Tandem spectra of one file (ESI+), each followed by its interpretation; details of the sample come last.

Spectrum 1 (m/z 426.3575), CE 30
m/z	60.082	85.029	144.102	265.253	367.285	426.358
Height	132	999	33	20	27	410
Composition C25H48NO4+; not identified further. Likely class: Fatty Acyls. Estimated probability 1.00. It comes off at 1.4 min.
Fragment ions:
426.358: precursor
85.029: C4H5O2+
60.082: C3H10N+

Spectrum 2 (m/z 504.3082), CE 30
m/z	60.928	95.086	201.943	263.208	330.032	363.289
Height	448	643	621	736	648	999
[M+H]+ of LPE 20:3, C25H46NO7P (rule-based lipid annotation). It comes off at 1.4 min.
Fragment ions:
95.086: C7H11+

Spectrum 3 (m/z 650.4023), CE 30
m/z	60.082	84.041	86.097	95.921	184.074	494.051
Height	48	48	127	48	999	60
[M]+ of PC 24:2;O2, C32H61NO10P. Estimated probability 0.92. It comes off at 1.4 min.
Fragment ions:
184.074: C5H15NO4P+
86.097: C5H12N+
60.082: C3H10N+

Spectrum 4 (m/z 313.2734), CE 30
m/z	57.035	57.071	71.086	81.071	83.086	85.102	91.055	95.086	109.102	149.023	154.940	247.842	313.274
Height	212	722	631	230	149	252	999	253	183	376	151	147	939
Composition C19H37O3+; not identified further. Possibly formed in the source. Estimated probability 1.00. It comes off at 1.4 min.
Fragment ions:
313.274: precursor
109.102: C8H13+
95.086: C7H11+
91.055: C7H7+
85.102: C6H13+
83.086: C6H11+
81.071: C6H9+
71.086: C5H11+
57.071: C4H9+
57.035: C3H5O+

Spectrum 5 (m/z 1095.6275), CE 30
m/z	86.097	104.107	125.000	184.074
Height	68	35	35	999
Unknown. It comes off at 1.3 min.

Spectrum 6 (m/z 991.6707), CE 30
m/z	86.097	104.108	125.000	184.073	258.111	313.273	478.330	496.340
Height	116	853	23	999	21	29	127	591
Composition C48H101N2O14P2+; not identified further. Likely class: Glycerophospholipids. Estimated probability 0.98. It comes off at 1.4 min.
Fragment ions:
478.330: C24H49NO6P+
184.073: C5H15NO4P+
104.108: C5H14NO+
86.097: C5H12N+

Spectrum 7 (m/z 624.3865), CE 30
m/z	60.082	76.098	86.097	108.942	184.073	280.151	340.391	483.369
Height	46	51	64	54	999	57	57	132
Composition C30H59NO10P+; not identified further. Likely class: Glycerophospholipids. Estimated probability 0.99. It comes off at 1.4 min.
Fragment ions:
483.369: C28H51O6+
184.073: C5H15NO4P+
86.097: C5H12N+
60.082: C3H10N+

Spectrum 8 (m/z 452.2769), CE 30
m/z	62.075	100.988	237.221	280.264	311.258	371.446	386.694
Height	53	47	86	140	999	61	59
Level 3: LPE 16:1 | C21H42NO7P | [M+H]+. It comes off at 1.4 min.
Fragment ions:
280.264: C18H34NO+
100.988: C3HO4+

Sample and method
Species: Homo sapiens
MS platform: Thermo Q Exactive Orbitrap
Extract: methanol
Clinical group: healthy control
Material: whole blood
Method: reversed-phase C18, positive mode
Sample metadata: disease state: Healthy control; chromatography: Reversed phase; Phenomenex Kinetex C18 (30 x 2.1mm,1.7um)
Study: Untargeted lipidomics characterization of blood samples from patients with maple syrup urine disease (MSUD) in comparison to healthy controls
